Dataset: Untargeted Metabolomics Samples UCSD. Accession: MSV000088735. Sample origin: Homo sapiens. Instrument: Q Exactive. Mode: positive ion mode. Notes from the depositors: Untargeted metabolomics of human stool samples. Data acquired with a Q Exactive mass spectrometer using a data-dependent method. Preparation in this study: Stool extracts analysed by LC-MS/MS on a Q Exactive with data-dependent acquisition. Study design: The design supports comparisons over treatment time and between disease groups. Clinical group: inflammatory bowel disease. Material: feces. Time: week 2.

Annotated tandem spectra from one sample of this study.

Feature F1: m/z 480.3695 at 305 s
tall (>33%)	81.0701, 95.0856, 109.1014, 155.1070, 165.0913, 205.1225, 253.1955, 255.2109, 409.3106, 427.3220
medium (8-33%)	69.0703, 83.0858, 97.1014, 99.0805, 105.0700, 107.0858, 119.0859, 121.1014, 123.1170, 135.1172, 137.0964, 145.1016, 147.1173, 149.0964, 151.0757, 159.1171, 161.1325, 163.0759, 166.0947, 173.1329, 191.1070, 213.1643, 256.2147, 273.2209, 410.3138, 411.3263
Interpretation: Ion formula C28H50NO5+; adduct and structure open. Likely class: Steroids and steroid derivatives.

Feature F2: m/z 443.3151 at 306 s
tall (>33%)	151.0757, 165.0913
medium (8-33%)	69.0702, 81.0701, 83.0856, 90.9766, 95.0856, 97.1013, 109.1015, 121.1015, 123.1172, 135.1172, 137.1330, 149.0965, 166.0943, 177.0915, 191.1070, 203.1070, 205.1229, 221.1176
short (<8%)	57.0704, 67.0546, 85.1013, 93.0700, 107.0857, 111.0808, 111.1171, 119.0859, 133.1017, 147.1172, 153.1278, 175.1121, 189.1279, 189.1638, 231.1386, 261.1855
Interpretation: Ion formula C28H43O4+; adduct and structure open. Likely class: Prenol lipids.

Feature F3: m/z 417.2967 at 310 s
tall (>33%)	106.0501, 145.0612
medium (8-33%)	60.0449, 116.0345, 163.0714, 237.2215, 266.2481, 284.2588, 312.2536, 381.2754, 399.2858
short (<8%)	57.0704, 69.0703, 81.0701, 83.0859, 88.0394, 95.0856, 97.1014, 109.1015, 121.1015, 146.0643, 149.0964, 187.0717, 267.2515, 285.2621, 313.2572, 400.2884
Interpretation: Ion C21H41N2O6+, likely [M+H]+ of C21H40N2O6; structure open. Likely class: Carboxylic acids and derivatives.
Chance of each structure for C21H40N2O6 [M+H]+: CCCCCCCCCCCCCC(O)CC(=O)NCC(=O)NC(CO)C(=O)O (in silico), p=0.15; CC(C)CCCCCCCCCCC(O)CC(=O)NCC(=O)NC(CO)C(=O)O (in silico), p=0.06; other, p=0.79

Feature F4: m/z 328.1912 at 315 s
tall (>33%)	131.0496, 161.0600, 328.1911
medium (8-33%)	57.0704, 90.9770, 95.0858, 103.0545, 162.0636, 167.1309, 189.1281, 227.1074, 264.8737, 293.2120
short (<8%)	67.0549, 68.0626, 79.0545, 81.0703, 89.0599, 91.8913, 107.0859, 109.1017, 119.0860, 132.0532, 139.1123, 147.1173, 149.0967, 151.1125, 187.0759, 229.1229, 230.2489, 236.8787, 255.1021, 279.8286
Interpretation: Ion formula C20H26NO3+; adduct and structure open. Likely class: Benzodioxoles.

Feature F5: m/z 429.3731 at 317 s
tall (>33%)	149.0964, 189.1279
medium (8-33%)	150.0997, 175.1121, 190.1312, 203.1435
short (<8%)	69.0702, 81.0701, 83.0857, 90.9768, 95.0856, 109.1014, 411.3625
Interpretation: Ion formula C29H49O2+; adduct and structure open. Likely class: Prenol lipids.

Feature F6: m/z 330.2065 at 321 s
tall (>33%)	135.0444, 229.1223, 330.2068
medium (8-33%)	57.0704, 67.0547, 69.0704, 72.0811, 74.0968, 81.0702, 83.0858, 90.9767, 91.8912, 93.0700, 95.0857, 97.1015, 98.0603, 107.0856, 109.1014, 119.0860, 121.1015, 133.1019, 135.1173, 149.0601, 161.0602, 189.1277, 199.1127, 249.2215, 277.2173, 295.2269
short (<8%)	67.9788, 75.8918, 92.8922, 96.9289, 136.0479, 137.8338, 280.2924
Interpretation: Ion C20H28NO3+, likely [M+H]+ of C20H27NO3; structure open. Likely class: Benzodioxoles.
Chance of each structure for C20H27NO3 [M+H]+: Piperamide-C9:1, O=C(CCCCCCC=Cc1ccc2c(c1)OCO2)N1CCCC1, p=0.47; CC(C)CNC(=O)C=CCCCC=CCc1ccc2c(c1)OCO2, p=0.03; other, p=0.50

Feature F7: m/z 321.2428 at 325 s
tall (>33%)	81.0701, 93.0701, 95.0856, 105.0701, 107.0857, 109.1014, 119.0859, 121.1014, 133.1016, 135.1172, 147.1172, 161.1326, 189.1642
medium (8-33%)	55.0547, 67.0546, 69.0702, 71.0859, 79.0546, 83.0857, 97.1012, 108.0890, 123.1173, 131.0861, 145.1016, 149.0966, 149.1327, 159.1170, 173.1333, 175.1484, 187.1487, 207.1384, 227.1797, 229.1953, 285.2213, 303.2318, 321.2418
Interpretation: Ion formula C20H33O3+; adduct and structure open.

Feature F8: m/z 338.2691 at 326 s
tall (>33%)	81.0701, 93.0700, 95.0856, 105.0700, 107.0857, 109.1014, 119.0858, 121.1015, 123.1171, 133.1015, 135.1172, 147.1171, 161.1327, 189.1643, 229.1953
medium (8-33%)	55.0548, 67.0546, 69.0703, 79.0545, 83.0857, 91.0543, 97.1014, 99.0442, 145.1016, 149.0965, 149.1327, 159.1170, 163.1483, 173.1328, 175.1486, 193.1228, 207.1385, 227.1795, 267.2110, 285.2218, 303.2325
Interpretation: Ion formula C20H36NO3+; adduct and structure open.

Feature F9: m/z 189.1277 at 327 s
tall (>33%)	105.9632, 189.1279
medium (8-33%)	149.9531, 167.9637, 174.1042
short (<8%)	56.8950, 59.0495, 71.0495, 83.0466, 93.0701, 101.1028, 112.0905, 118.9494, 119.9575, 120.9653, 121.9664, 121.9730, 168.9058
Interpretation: Not annotated.

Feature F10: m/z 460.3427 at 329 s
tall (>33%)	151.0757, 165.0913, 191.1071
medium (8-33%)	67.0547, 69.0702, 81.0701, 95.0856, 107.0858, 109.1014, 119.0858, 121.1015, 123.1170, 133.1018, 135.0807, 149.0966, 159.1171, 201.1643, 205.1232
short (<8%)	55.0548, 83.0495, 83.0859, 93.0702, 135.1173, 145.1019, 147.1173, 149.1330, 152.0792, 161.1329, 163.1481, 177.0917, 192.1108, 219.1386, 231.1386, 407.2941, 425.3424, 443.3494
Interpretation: Ion formula C28H46NO4+; adduct and structure open. Likely class: Prenol lipids.

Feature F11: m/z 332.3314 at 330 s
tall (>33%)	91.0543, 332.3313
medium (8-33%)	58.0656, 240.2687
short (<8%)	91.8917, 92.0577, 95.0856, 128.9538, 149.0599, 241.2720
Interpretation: [M]+ of C23H42N: Benzyl-dimethyl-tetradecylammonium, CCCCCCCCCCCCCC[N+](C)(C)Cc1ccccc1, or an isomer much like it. Likely class: Benzene and substituted derivatives.
Chance of each structure for C23H42N [M]+: Benzyl-dimethyl-tetradecylammonium, CCCCCCCCCCCCCC[N+](C)(C)Cc1ccccc1, p=0.95; other, p=0.05

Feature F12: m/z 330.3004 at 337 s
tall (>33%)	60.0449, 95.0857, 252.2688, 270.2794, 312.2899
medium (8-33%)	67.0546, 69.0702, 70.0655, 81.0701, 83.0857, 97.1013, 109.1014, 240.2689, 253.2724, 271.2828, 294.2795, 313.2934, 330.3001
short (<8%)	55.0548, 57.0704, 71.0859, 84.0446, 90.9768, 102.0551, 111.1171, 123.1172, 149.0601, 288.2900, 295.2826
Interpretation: Ion C19H40NO3+, likely [M+H]+ of C19H39NO3; structure open. Likely class: Sphingolipids.

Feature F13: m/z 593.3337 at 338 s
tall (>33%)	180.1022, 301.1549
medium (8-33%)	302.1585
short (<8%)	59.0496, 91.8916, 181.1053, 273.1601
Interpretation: Ion formula C33H45N4O6+; adduct and structure open. Likely class: Tetrapyrroles and derivatives.

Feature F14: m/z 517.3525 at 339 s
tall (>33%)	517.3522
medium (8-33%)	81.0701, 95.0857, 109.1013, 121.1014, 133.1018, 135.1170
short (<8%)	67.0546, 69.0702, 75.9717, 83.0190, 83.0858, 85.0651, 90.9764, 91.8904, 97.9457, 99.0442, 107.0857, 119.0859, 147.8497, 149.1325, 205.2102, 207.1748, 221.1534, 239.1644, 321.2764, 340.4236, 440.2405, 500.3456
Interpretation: Ion formula C31H49O6+; adduct and structure open.
Chance of each structure for C31H48O6 [M+H]+: Fusidic acid, CC(=O)OC1CC2(C)C(CC(O)C3C4(C)CCC(O)C(C)C4CCC32C)C1=C(CCC=C(C)C)C(=O)O, p=0.17; CC1CCC2(OC1)OC1CC3C4CCC5CC(OC(=O)CCC(=O)O)CCC5(C)C4CCC3(C)C1C2C, p=0.05; phytolaccagenic acid, COC(=O)C1(C)CCC2(C(=O)O)CCC3(C)C(=CCC4C5(C)CCC(O)C(C)(CO)C5CCC43C)C2C1, p=0.04; other, p=0.74

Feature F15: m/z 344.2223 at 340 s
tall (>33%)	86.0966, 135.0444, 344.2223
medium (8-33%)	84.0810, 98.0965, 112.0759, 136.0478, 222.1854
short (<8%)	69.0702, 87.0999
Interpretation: Level 2: Piperolein B | C21H29NO3 | [M+H]+ | O=C(CCCCCCC=Cc1ccc2c(c1)OCO2)N1CCCCC1. (Organoheterocyclic compounds > Benzodioxoles)

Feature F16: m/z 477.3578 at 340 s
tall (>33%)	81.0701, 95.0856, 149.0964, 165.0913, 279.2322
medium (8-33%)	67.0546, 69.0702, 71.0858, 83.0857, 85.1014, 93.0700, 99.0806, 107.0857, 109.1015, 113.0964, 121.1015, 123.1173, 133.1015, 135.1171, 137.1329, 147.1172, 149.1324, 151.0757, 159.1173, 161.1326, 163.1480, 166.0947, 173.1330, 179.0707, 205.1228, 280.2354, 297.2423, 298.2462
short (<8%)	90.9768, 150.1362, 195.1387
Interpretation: Ion formula C29H49O5+; adduct and structure open. Likely class: Prenol lipids.

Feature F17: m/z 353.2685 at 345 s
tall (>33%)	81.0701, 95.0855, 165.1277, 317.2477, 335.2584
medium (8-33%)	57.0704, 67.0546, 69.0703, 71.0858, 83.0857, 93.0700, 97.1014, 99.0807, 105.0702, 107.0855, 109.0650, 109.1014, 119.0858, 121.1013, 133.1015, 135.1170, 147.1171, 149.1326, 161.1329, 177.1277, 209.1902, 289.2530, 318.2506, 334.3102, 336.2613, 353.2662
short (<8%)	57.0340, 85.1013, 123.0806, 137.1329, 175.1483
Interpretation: Ion C21H37O4+, likely [M+H]+ of C21H36O4; structure open.

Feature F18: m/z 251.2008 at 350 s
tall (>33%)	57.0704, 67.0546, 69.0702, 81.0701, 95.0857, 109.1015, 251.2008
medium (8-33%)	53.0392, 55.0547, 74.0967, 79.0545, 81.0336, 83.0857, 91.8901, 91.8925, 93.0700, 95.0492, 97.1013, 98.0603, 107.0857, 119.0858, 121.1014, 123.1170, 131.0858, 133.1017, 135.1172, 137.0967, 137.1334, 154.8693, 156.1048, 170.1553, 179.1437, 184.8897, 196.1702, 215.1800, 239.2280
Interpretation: Ion formula C16H27O2+; adduct and structure open. Likely class: Fatty Acyls.
